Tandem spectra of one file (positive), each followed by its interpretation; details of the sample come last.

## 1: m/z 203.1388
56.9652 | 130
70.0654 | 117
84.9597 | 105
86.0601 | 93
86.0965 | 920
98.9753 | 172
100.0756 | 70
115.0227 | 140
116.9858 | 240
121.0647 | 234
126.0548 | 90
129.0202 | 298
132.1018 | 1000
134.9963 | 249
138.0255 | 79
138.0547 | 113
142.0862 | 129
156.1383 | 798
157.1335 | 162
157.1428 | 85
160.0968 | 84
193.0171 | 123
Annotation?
The ion is C9H19N2O3+. Confidence 1.00. Retention time: 37 s.
Chance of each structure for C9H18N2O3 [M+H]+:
Ala-Leu, CC(C)CC(NC(=O)C(C)N)C(=O)O 0.26
Ala-Ile, CCC(C)C(NC(=O)C(C)N)C(=O)O 0.19
not listed 0.55
Peaks:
70.0654 C4H8N+ (loss of C5H11NO3)
86.0601 C4H8NO+ (loss of C5H11NO2)
86.0965 C5H12N+ (loss of C4H7NO3)
100.0756 C5H10NO+ (loss of C4H9NO2)
121.0647 C8H9O+ (loss of CH10N2O2)
126.0548 C6H8NO2+ (loss of C3H11NO)
132.1018 C6H14NO2+ (loss of C3H5NO)
142.0862 C7H12NO2+ (loss of C2H7NO)
157.1335 C8H17N2O+ (loss of CH2O2)
160.0968 C7H14NO3+ (loss of C2H5N)

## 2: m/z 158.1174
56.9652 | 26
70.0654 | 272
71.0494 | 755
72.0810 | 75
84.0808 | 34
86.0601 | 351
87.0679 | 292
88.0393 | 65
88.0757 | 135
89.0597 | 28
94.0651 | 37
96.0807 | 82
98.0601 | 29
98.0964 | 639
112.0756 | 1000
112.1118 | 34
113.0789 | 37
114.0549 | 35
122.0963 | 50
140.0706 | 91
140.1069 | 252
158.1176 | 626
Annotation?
The ion is C8H16NO2+. Confidence 0.98. Retention time: 40 s.
Peaks:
70.0654 C4H8N+ (loss of C4H8O2)
71.0494 C4H7O+ (loss of C4H9NO)
72.0810 C4H10N+ (loss of C4H6O2)
86.0601 C4H8NO+ (loss of C4H8O)
88.0393 C3H6NO2+ (loss of C5H10)
88.0757 C4H10NO+ (loss of C4H6O)
96.0807 C6H10N+ (loss of C2H6O2)
98.0964 C6H12N+ (loss of C2H4O2)
112.0756 C6H10NO+ (loss of C2H6O)
122.0963 C8H12N+ (loss of 2 H2O)
140.1069 C8H14NO+ (loss of H2O)
158.1176 C8H16NO2+ (precursor)

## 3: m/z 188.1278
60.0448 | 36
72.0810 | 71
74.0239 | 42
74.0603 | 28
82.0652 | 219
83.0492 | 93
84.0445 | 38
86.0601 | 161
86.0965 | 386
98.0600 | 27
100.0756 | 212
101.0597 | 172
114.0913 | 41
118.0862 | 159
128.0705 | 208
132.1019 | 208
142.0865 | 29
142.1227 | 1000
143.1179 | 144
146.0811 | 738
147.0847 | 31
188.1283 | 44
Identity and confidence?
Likely formula C9H17NO3 ([M+H]+, ion C9H18NO3+). Likely class: Carboxylic acids and derivatives. Confidence 0.92. Retention time: 29 s.
Peaks:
72.0810 C4H10N+ (loss of C5H8O3)
74.0239 C2H4NO2+ (loss of C7H14O)
82.0652 C5H8N+ (loss of C4H10O3)
83.0492 C5H7O+ (loss of C4H11NO2)
86.0601 C4H8NO+ (loss of C5H10O2)
86.0965 C5H12N+ (loss of C4H6O3)
100.0756 C5H10NO+ (loss of C4H8O2)
101.0597 C5H9O2+ (loss of C4H9NO)
114.0913 C6H12NO+ (loss of C3H6O2)
118.0862 C5H12NO2+ (loss of C4H6O)
128.0705 C6H10NO2+ (loss of C3H8O)
132.1019 C6H14NO2+ (loss of C3H4O)
142.1227 C8H16NO+ (loss of CH2O2)
146.0811 C6H12NO3+ (loss of C3H6)
188.1283 C9H18NO3+ (precursor)

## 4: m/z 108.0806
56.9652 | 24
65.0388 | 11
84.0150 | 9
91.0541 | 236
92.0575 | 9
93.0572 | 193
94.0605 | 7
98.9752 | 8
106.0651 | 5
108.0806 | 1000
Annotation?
Likely formula C7H9N ([M+H]+, ion C7H10N+). Likely class: Benzene and substituted derivatives. Confidence 0.99. Retention time: 36 s.
Chance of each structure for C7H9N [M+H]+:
4-Methylaniline, Cc1ccc(N)cc1 0.19
o-Toluidine, Cc1ccccc1N 0.15
not listed 0.66
Peaks:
65.0388 C5H5+ (loss of C2H5N)
91.0541 C7H7+ (loss of NH3)
93.0572 C6H7N+•
108.0806 C7H10N+ (precursor)

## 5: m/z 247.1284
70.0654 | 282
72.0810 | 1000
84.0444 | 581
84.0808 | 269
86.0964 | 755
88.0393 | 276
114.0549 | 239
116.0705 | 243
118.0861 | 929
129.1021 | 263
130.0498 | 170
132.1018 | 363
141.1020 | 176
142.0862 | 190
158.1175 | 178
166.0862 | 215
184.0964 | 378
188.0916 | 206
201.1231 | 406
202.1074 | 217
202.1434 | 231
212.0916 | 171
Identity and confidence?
Likely formula C10H18N2O5 ([M+H]+, ion C10H19N2O5+). Confidence 0.94. Retention time: 29 s.
Chance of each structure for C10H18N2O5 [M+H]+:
gamma-glutamylvaline, CC(C)C(NC(=O)CCC(N)C(=O)O)C(=O)O 0.25
H-glu-val-oh, CC(C)C(NC(=O)C(N)CCC(=O)O)C(=O)O 0.07
Asp-Ile, CCC(C)C(NC(=O)C(N)CC(=O)O)C(=O)O 0.05
2-amino-5-[[(1S)-1-carboxybutyl]amino]-5-oxopentanoic acid, CCCC(NC(=O)CCC(N)C(=O)O)C(=O)O 0.04
not listed 0.59
Peaks:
70.0654 C4H8N+ (loss of C6H11NO5)
72.0810 C4H10N+ (loss of C6H9NO5)
84.0444 C4H6NO+ (loss of C6H13NO4)
84.0808 C5H10N+ (loss of C5H9NO5)
86.0964 C5H12N+ (loss of C5H7NO5)
88.0393 C3H6NO2+ (loss of C7H13NO3)
114.0549 C5H8NO2+ (loss of C5H11NO3)
116.0705 C5H10NO2+ (loss of C5H9NO3)
118.0861 C5H12NO2+ (loss of C5H7NO3)
129.1021 C6H13N2O+ (loss of C4H6O4)
130.0498 C5H8NO3+ (loss of C5H11NO2)
132.1018 C6H14NO2+ (loss of C4H5NO3)
141.1020 C7H13N2O+ (loss of C3H6O4)
142.0862 C7H12NO2+ (loss of C3H7NO3)
158.1175 C8H16NO2+ (loss of C2H3NO3)
166.0862 C9H12NO2+ (loss of CH7NO3)
184.0964 C9H14NO3+ (loss of CH5NO2)
188.0916 C8H14NO4+ (loss of C2H5NO)
201.1231 C9H17N2O3+ (loss of CH2O2)
202.1074 C9H16NO4+ (loss of CH3NO)
212.0916 C10H14NO4+ (loss of H2O + NH3)

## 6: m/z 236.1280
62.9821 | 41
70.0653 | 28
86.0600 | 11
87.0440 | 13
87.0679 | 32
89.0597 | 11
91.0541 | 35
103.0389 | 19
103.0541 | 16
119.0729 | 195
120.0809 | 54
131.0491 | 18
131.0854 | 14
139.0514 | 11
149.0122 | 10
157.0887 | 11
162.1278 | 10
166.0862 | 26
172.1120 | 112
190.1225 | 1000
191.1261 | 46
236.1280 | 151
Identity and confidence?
Likely formula C13H17NO3 ([M+H]+, ion C13H18NO3+). Likely class: Carboxylic acids and derivatives. Confidence 0.99. Retention time: 45 s.
Chance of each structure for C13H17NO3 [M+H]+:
CC(=O)C(C)NC(Cc1ccccc1)C(=O)O (in silico) 0.19
not listed 0.81
Peaks:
119.0729 C8H9N+•
120.0809 C8H10N+ (loss of C5H8O3)
172.1120 C12H14N+ (loss of CH2O2 + H2O)
190.1225 C12H16NO+ (loss of CH2O2)
236.1280 C13H18NO3+ (precursor)

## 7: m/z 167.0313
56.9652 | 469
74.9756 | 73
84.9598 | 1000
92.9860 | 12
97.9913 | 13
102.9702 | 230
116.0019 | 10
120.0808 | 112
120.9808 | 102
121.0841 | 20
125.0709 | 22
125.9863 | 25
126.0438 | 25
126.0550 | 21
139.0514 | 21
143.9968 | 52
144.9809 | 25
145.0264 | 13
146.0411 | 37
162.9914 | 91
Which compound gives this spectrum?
No annotation. Retention time: 48 s.

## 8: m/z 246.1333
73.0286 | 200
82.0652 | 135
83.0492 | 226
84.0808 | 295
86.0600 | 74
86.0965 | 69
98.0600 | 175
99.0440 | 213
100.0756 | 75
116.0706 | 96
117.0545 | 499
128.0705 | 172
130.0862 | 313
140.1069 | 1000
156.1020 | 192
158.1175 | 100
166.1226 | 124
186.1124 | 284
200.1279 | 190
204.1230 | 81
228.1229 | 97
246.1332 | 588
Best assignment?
The ion is C11H20NO5+. Likely class: Carboxylic acids and derivatives. Confidence 1.00. Retention time: 53 s.
Peaks:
73.0286 C3H5O2+ (loss of C8H15NO3)
82.0652 C5H8N+ (loss of C6H12O5)
83.0492 C5H7O+ (loss of C6H13NO4)
84.0808 C5H10N+ (loss of C6H10O5)
86.0600 C4H8NO+ (loss of C7H12O4)
86.0965 C5H12N+ (loss of C6H8O5)
98.0600 C5H8NO+ (loss of C6H12O4)
99.0440 C5H7O2+ (loss of C6H13NO3)
100.0756 C5H10NO+ (loss of C6H10O4)
116.0706 C5H10NO2+ (loss of C6H10O3)
117.0545 C5H9O3+ (loss of C6H11NO2)
128.0705 C6H10NO2+ (loss of C5H10O3)
130.0862 C6H12NO2+ (loss of C5H8O3)
140.1069 C8H14NO+ (loss of C3H6O4)
156.1020 C8H14NO2+ (loss of C3H6O3)
158.1175 C8H16NO2+ (loss of C3H4O3)
166.1226 C10H16NO+ (loss of CH4O4)
186.1124 C9H16NO3+ (loss of C2H4O2)
200.1279 C10H18NO3+ (loss of CH2O2)
204.1230 C9H18NO4+ (loss of C2H2O)
228.1229 C11H18NO4+ (loss of H2O)
246.1332 C11H20NO5+ (precursor)

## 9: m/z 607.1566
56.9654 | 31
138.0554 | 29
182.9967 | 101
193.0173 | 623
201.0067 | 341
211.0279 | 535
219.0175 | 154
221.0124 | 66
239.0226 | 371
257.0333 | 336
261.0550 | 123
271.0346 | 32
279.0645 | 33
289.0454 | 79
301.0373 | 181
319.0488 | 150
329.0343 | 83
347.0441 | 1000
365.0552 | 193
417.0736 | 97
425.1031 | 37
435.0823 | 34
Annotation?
No confident match or formula. Retention time: 44 s.

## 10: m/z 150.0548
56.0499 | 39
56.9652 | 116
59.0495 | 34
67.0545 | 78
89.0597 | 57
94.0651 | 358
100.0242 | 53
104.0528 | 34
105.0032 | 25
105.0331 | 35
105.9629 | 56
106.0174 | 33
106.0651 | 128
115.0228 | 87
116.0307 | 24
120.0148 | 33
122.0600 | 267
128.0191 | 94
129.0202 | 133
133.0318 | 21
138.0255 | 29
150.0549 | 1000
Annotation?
The ion is C8H8NO2+. Confidence 1.00. Retention time: 37 s.
Peaks:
67.0545 C5H7+ (loss of C3HNO2)
94.0651 C6H8N+ (loss of C2O2)
105.0331 C7H5O+ (loss of CH3NO)
106.0651 C7H8N+ (loss of CO2)
122.0600 C7H8NO+ (loss of CO)
150.0549 C8H8NO2+ (precursor)

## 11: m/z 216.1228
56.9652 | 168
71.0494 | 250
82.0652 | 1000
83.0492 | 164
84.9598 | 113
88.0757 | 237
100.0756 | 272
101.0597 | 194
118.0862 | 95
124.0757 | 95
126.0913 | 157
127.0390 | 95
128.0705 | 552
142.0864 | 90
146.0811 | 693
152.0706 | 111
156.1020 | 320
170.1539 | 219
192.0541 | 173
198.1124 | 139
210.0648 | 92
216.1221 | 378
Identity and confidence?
Likely formula C10H17NO4 ([M+H]+, ion C10H18NO4+). Likely class: Carboxylic acids and derivatives. Confidence 0.95. Retention time: 41 s.
Chance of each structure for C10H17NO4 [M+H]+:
CCCC(=O)NC(CCC(C)=O)C(=O)O (in silico) 0.21
not listed 0.79
Peaks:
71.0494 C4H7O+ (loss of C6H11NO3)
82.0652 C5H8N+ (loss of C5H10O4)
83.0492 C5H7O+ (loss of C5H11NO3)
88.0757 C4H10NO+ (loss of C6H8O3)
100.0756 C5H10NO+ (loss of C5H8O3)
101.0597 C5H9O2+ (loss of C5H9NO2)
118.0862 C5H12NO2+ (loss of C5H6O2)
124.0757 C7H10NO+ (loss of C3H8O3)
126.0913 C7H12NO+ (loss of C3H6O3)
127.0390 C6H7O3+ (loss of C4H11NO)
128.0705 C6H10NO2+ (loss of C4H8O2)
142.0864 C7H12NO2+ (loss of C3H6O2)
146.0811 C6H12NO3+ (loss of C4H6O)
152.0706 C8H10NO2+ (loss of C2H8O2)
156.1020 C8H14NO2+ (loss of C2H4O2)
198.1124 C10H16NO3+ (loss of H2O)
216.1221 C10H18NO4+ (precursor)

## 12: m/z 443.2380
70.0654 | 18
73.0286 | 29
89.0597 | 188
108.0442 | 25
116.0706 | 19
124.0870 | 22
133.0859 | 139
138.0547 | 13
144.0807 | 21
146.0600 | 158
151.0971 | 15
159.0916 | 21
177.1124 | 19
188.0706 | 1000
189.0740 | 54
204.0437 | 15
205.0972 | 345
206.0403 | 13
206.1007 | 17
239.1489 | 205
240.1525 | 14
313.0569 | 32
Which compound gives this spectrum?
No annotation. Retention time: 47 s.

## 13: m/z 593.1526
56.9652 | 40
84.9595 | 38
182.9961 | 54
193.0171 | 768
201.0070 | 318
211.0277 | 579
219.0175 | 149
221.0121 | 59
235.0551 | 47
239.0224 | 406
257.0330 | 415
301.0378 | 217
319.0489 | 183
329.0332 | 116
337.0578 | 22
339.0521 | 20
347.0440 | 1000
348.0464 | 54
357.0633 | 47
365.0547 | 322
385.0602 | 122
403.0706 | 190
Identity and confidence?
Not annotated. Retention time: 48 s.

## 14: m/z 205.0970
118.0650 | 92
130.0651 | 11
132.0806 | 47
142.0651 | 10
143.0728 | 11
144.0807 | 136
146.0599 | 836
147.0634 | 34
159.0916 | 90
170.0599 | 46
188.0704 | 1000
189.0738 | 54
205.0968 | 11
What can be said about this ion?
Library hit: Tryptophan; C11H12N2O2; [M+H]+; NC(Cc1c[nH]c2ccccc12)C(=O)O. Alternative with the same formula: O=C(O)CNCc1c[nH]c2ccccc12. (Organoheterocyclic compounds / Indoles and derivatives). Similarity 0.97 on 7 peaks. Retention time: 42 s.
Peaks:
118.0650 C8H8N+ (loss of C3H5NO2)
130.0651 C9H8N+ (loss of C2H5NO2)
132.0806 C9H10N+ (loss of C2H3NO2)
142.0651 C10H8N+ (loss of CH5NO2)
144.0807 C10H10N+ (loss of CH3NO2)
146.0599 C9H8NO+ (loss of C2H5NO)
159.0916 C10H11N2+ (loss of CH2O2)
170.0599 C11H8NO+ (loss of H2O + NH3)
188.0704 C11H10NO2+ (loss of NH3)
205.0968 C11H13N2O2+ (precursor)

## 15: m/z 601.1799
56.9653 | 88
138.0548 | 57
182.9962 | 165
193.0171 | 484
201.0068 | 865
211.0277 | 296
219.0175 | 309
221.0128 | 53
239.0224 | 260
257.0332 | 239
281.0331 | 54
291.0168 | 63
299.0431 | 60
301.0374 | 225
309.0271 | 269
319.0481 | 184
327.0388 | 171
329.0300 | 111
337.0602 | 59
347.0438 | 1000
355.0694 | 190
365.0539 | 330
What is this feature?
Unassigned. Retention time: 50 s.

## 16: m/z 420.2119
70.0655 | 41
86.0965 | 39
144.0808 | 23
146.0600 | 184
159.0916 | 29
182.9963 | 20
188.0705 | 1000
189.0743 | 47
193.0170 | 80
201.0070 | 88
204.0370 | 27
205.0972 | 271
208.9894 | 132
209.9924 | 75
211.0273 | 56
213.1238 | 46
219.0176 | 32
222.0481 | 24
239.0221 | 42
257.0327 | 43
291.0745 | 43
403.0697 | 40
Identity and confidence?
Unknown. Retention time: 53 s.

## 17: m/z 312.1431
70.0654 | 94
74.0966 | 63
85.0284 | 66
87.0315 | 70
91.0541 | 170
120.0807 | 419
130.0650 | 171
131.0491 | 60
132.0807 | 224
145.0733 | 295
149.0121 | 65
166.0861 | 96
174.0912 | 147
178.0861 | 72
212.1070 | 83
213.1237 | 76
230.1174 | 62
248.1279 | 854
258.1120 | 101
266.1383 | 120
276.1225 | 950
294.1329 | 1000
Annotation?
Likely formula C15H21NO6 ([M+H]+, ion C15H22NO6+). Confidence 0.99. Retention time: 38 s.
Chance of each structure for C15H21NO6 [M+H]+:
CC1OC(O)(CNC(Cc2ccccc2)C(=O)O)C(O)C1O (in silico) 0.13
not listed 0.87
Peaks:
70.0654 C4H8N+
74.0966 C4H12N+
85.0284 C4H5O2+
91.0541 C7H7+
120.0807 C8H10N+ (loss of C7H12O6)
130.0650 C9H8N+ (loss of C6H14O6)
131.0491 C9H7O+ (loss of C6H15NO5)
132.0807 C9H10N+ (loss of C6H12O6)
166.0861 C9H12NO2+ (loss of C6H10O4)
174.0912 C11H12NO+ (loss of C4H10O5)
178.0861 C10H12NO2+ (loss of C5H10O4)
212.1070 C14H14NO+ (loss of CH8O5)
230.1174 C14H16NO2+ (loss of CH6O4)
248.1279 C14H18NO3+ (loss of CH2O2 + H2O)
258.1120 C15H16NO3+ (loss of 3 H2O)
266.1383 C14H20NO4+ (loss of CH2O2)
276.1225 C15H18NO4+ (loss of 2 H2O)
294.1329 C15H20NO5+ (loss of H2O)

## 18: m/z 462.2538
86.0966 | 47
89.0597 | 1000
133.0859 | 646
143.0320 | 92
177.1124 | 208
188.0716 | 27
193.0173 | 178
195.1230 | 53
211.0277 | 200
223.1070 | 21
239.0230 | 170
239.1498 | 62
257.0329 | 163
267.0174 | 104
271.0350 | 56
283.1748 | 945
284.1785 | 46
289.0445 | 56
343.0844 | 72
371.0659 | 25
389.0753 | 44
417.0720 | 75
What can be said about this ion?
Likely formula C18H36O12 ([M+NH4]+, ion C18H40NO12+). Likely class: Organooxygen compounds. Confidence 0.94. Retention time: 47 s.
Chance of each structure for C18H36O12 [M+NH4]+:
OCCOCCOCCOCCOCCOCCOC1OC(CO)C(O)C(O)C1O (in silico) 0.20
not listed 0.80
Peaks:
89.0597 C4H9O2+
177.1124 C8H17O4+
195.1230 C8H19O5+
239.1498 C10H23O6+
283.1748 C12H27O7+ (loss of C6H13NO5)

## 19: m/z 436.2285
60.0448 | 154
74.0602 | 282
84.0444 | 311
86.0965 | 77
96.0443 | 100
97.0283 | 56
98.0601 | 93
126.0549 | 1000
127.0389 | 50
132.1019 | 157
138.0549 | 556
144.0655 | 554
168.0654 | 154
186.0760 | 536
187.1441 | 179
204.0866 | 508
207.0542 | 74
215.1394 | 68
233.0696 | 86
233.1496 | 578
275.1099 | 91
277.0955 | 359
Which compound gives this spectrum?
Likely formula C18H33N3O9 ([M+H]+, ion C18H34N3O9+). Confidence 0.99. Retention time: 37 s.
Chance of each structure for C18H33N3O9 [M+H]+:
CC(=O)NC1C(OC(C)C(N)C(=O)NC(CC(C)C)C(=O)O)OC(CO)C(O)C1O (in silico) 0.10
CCC(C)C(NC(=O)C(N)C(C)OC1OC(CO)C(O)C(O)C1NC(C)=O)C(=O)O (in silico) 0.06
not listed 0.84
Peaks:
60.0448 C2H6NO+
74.0602 C3H8NO+
84.0444 C4H6NO+
86.0965 C5H12N+
96.0443 C5H6NO+
97.0283 C5H5O2+
98.0601 C5H8NO+
126.0549 C6H8NO2+
127.0389 C6H7O3+
132.1019 C6H14NO2+
138.0549 C7H8NO2+
144.0655 C6H10NO3+
168.0654 C8H10NO3+
186.0760 C8H12NO4+
187.1441 C9H19N2O2+
204.0866 C8H14NO5+
207.0542 C13H7N2O+
215.1394 C10H19N2O3+
233.0696 C15H9N2O+
233.1496 C10H21N2O4+
275.1099 C7H19N2O9+ (loss of C11H15N)

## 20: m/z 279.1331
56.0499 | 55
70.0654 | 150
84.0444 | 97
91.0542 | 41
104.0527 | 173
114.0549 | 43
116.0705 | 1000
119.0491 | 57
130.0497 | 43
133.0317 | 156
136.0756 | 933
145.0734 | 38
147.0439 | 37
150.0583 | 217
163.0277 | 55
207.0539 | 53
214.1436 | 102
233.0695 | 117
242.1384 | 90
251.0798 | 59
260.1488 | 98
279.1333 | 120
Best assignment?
Level 3: C14H18N2O4 | [M+H]+ | tyrosyl-proline or isomer | NC(Cc1ccc(O)cc1)C(=O)N1CCCC1C(=O)O. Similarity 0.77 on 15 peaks. Retention time: 33 s.
Peaks:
70.0654 C4H8N+
84.0444 C4H6NO+ (loss of C10H13NO3)
91.0542 C7H7+ (loss of C7H12N2O4)
114.0549 C5H8NO2+ (loss of C9H11NO2)
116.0705 C5H10NO2+ (loss of C9H9NO2)
119.0491 C8H7O+ (loss of C6H12N2O3)
136.0756 C8H10NO+ (loss of C6H9NO3)
147.0439 C9H7O2+ (loss of C5H12N2O2)
279.1333 C14H19N2O4+ (precursor)

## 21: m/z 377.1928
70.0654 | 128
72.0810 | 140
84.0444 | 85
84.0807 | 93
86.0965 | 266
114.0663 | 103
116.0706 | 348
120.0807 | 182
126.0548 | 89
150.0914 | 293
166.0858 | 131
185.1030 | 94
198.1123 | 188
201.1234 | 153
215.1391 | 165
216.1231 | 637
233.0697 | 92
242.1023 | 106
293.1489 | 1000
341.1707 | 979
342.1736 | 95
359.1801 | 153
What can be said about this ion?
Likely formula C16H28N2O8 ([M+H]+, ion C16H29N2O8+). Likely class: Carboxylic acids and derivatives. Confidence 0.92. Retention time: 32 s.
Peaks:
70.0654 C4H8N+
72.0810 C4H10N+
84.0444 C4H6NO+
84.0807 C5H10N+
86.0965 C5H12N+
116.0706 C5H10NO2+
120.0807 C8H10N+
126.0548 C6H8NO2+
150.0914 C9H12NO+
166.0858 C9H12NO2+
198.1123 C10H16NO3+ (loss of C6H13NO5)
201.1234 C9H17N2O3+ (loss of C7H12O5)
215.1391 C10H19N2O3+ (loss of C6H10O5)
216.1231 C10H18NO4+ (loss of C6H11NO4)
242.1023 C11H16NO5+ (loss of C5H13NO3)
293.1489 C15H21N2O4+ (loss of CH8O4)
341.1707 C16H25N2O6+ (loss of 2 H2O)
359.1801 C16H27N2O7+ (loss of H2O)

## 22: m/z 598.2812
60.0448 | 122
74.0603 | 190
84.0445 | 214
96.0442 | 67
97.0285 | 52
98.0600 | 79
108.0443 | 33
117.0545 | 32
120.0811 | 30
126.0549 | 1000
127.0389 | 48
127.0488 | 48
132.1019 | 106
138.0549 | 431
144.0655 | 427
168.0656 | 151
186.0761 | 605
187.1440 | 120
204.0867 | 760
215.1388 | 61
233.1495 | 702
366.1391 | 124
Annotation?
Likely formula C24H43N3O14 ([M+H]+, ion C24H44N3O14+). Likely class: Organooxygen compounds. Confidence 1.00. Retention time: 30 s.
Chance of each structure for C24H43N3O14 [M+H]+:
CCC(C)C(NC(=O)C(N)C(C)OC1OC(CO)C(O)C(OC2OC(CO)C(O)C(O)C2O)C1NC(C)=O)C(=O)O (in silico) 0.08
CC(=O)NC1C(OC(C)C(N)C(=O)NC(CC(C)C)C(=O)O)OC(CO)C(O)C1OC1OC(CO)C(O)C(O)C1O (in silico) 0.04
not listed 0.88
Peaks:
60.0448 C2H6NO+
74.0603 C3H8NO+
84.0445 C4H6NO+
96.0442 C5H6NO+
97.0285 C5H5O2+
98.0600 C5H8NO+
126.0549 C6H8NO2+
127.0389 C6H7O3+
132.1019 C6H14NO2+
138.0549 C7H8NO2+
144.0655 C6H10NO3+
168.0656 C8H10NO3+
186.0761 C8H12NO4+
187.1440 C9H19N2O2+
204.0867 C8H14NO5+
215.1388 C10H19N2O3+
233.1495 C10H21N2O4+
366.1391 C14H24NO10+

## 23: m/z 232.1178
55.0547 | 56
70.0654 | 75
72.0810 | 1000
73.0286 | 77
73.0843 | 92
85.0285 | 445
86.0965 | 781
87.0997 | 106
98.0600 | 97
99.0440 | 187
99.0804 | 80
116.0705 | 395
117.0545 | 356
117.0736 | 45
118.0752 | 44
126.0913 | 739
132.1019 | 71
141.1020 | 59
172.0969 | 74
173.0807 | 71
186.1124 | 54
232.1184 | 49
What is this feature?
Likely formula C10H17NO5 ([M+H]+, ion C10H18NO5+). Likely class: Carboxylic acids and derivatives. Confidence 0.92. Retention time: 54 s.
Peaks:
55.0547 C4H7+ (loss of C6H11NO5)
70.0654 C4H8N+ (loss of C6H10O5)
72.0810 C4H10N+ (loss of C6H8O5)
73.0286 C3H5O2+ (loss of C7H13NO3)
85.0285 C4H5O2+ (loss of C6H13NO3)
86.0965 C5H12N+ (loss of C5H6O5)
98.0600 C5H8NO+ (loss of C5H10O4)
99.0440 C5H7O2+ (loss of C5H11NO3)
99.0804 C6H11O+ (loss of C4H7NO4)
116.0705 C5H10NO2+ (loss of C5H8O3)
117.0545 C5H9O3+ (loss of C5H9NO2)
126.0913 C7H12NO+ (loss of C3H6O4)
132.1019 C6H14NO2+ (loss of C4H4O3)
172.0969 C8H14NO3+ (loss of C2H4O2)
173.0807 C8H13O4+ (loss of C2H5NO)
186.1124 C9H16NO3+ (loss of CH2O2)
232.1184 C10H18NO5+ (precursor)

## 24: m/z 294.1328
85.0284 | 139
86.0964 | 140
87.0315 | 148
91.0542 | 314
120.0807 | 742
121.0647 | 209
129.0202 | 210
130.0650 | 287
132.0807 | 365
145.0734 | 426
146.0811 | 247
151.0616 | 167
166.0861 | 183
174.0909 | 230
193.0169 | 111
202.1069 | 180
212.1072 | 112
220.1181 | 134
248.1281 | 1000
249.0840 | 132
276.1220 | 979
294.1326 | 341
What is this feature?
The ion is C15H20NO5+. Confidence 0.99. Retention time: 39 s.
Peaks:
85.0284 C4H5O2+
86.0964 C5H12N+
91.0542 C7H7+
120.0807 C8H10N+ (loss of C7H10O5)
121.0647 C8H9O+ (loss of C7H11NO4)
130.0650 C9H8N+ (loss of C6H12O5)
132.0807 C9H10N+ (loss of C6H10O5)
146.0811 C6H12NO3+ (loss of C9H8O2)
166.0861 C9H12NO2+ (loss of C6H8O3)
174.0909 C11H12NO+ (loss of C4H8O4)
202.1069 C9H16NO4+ (loss of C6H4O)
212.1072 C14H14NO+ (loss of CH6O4)
248.1281 C14H18NO3+ (loss of CH2O2)
276.1220 C15H18NO4+ (loss of H2O)
294.1326 C15H20NO5+ (precursor)

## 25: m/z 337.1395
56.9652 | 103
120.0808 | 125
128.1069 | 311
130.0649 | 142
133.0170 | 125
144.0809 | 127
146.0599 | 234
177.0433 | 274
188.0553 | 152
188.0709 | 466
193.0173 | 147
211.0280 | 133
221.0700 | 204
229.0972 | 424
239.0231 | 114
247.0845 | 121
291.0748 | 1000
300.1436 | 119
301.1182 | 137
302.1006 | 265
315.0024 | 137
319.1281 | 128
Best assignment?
Likely formula C16H20N2O6 ([M+H]+, ion C16H21N2O6+). Confidence 0.93. Retention time: 47 s.
Peaks:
120.0808 C8H10N+
128.1069 C7H14NO+
130.0649 C9H8N+
144.0809 C10H10N+ (loss of C6H11NO6)
146.0599 C9H8NO+ (loss of C7H13NO5)
188.0553 C7H10NO5+ (loss of C9H11NO)
188.0709 C11H10NO2+ (loss of C5H11NO4)
221.0700 C14H9N2O+ (loss of C2H12O5)
229.0972 C13H13N2O2+ (loss of C3H8O4)
247.0845 C13H13NO4+•
291.0748 C14H13NO6+•
301.1182 C16H17N2O4+ (loss of 2 H2O)
302.1006 C16H16NO5+ (loss of H2O + NH3)
319.1281 C16H19N2O5+ (loss of H2O)

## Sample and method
Organism: Homo sapiens
Instrument: Q Exactive
Study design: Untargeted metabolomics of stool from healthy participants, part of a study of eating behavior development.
Method: C18 RP-UHPLC, Q Exactive, positive mode
Extract: ethanol-water (9:1)
Clinical group: healthy
Material: stool
Title: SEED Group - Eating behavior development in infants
Tags: Metabolomics
Repository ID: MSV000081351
